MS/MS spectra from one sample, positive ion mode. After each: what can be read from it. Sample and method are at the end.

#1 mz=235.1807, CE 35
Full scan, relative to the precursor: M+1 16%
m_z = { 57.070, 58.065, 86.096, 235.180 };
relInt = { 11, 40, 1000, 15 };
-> Ion C14H23N2O+, likely [M+H]+ of C14H22N2O; structure open. (p = 0.99). Elutes at 370 s.
Peak assignments: 235.180 = C14H23N2O+ precursor | 86.096 = C5H12N+

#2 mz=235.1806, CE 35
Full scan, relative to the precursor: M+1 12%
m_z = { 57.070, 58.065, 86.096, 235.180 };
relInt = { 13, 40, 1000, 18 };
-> Ion C14H23N2O+, likely [M+H]+ of C14H22N2O; structure open. (p = 0.99). Elutes at 374 s.
Peak assignments: 235.180 = C14H23N2O+ precursor | 86.096 = C5H12N+

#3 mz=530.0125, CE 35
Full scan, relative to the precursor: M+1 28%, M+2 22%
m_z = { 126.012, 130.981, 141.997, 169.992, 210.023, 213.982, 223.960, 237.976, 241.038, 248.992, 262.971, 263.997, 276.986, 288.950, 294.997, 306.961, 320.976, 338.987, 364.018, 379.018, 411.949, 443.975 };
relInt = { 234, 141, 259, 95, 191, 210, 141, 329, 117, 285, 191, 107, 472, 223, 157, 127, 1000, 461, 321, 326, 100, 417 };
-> Unknown. Elutes at 376 s.

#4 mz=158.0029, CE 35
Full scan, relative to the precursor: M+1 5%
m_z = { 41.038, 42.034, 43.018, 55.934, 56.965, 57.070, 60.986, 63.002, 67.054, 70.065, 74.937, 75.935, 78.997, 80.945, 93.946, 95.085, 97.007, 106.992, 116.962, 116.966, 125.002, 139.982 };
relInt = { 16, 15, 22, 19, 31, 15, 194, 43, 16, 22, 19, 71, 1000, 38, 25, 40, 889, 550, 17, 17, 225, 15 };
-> No confident match or formula. Elutes at 373 s.

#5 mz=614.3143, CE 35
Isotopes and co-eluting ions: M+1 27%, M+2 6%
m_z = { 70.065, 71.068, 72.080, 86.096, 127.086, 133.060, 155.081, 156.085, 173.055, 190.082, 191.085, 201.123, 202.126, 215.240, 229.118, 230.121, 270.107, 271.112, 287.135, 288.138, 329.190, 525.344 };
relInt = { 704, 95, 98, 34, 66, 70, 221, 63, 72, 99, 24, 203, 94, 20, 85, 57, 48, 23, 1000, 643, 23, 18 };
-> The ion is C26H44N7O10+. Class: Carboxylic acids and derivatives. (p = 0.98). Elutes at 374 s.
Peak assignments: 288.138 = C20H18NO+ | 287.135 = C11H19N4O5+ | 270.107 = C11H16N3O5+ | 201.123 = C9H17N2O3+ | 190.082 = C6H12N3O4+ | 173.055 = C6H9N2O4+ | 155.081 = C7H11N2O2+ | 133.060 = C4H9N2O3+ | 127.086 = C6H11N2O+ | 72.080 = C4H10N+ | 70.065 = C4H8N+

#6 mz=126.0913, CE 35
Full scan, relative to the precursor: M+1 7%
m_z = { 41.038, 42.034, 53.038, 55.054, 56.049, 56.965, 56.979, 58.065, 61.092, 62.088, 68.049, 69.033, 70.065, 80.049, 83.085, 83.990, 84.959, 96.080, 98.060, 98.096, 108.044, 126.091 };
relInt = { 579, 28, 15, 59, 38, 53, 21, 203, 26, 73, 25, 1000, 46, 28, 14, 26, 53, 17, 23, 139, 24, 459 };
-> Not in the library, but it fragments like N-Vinyl-2-pyrrolidone (C=CN1CCCC1=O) offset by +14.0157 = +CH2. 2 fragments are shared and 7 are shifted. Formula C7H11NO, [M+H]+. Most simply one more CH2 (methylated form or homolog), position undetermined. The formula is firmer than the structure. Elutes at 371 s.
Peak assignments: 126.091 = C7H12NO+ precursor | 98.096 = C6H12N+ (CO lost) | 96.080 = C6H10N+ (CH2O lost) | 83.085 = C6H11+ (HNCO lost) | 70.065 = C4H8N+ (C3H4O lost) | 69.033 = C4H5O+ (C3H7N lost) | 58.065 = C3H8N+ (C4H4O lost) | 56.049 = C3H6N+ (C4H6O lost) | 55.054 = C4H7+ (C3H5NO lost) | 42.034 = C2H4N+ (C5H8O lost) | 41.038 = C3H5+ (C4H7NO lost)

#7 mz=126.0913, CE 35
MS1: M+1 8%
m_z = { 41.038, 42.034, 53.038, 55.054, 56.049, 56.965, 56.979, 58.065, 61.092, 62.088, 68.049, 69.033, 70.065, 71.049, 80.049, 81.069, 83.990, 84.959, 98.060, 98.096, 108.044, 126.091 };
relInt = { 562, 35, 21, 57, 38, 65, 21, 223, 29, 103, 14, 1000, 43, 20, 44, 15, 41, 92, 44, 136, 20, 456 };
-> The ion is C7H12NO+. (p = 1.00). Elutes at 375 s.
Peak assignments: 126.091 = C7H12NO+ precursor | 98.096 = C6H12N+ (CO lost) | 98.060 = C5H8NO+ (C2H4 lost) | 80.049 = C5H6N+ (C2H6O lost) | 70.065 = C4H8N+ (C3H4O lost) | 69.033 = C4H5O+ (C3H7N lost) | 58.065 = C3H8N+ (C4H4O lost) | 55.054 = C4H7+ (C3H5NO lost) | 41.038 = C3H5+ (C4H7NO lost)

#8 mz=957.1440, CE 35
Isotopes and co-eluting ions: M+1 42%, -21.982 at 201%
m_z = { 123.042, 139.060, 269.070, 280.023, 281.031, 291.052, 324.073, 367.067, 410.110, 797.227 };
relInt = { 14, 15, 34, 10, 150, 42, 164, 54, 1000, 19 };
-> No confident match or formula. Elutes at 378 s.

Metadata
Species: Homo sapiens
Mass spectrometer: Thermo Orbitrap Fusion Lumos Tribrid
Time: day 28 after CAR T infusion
Method: reversed-phase positive
Material: bone marrow serum
Treatment: CD19 CAR T cell therapy
Clinical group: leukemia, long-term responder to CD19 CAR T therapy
This injection: outcome: Long-term responders
Dataset: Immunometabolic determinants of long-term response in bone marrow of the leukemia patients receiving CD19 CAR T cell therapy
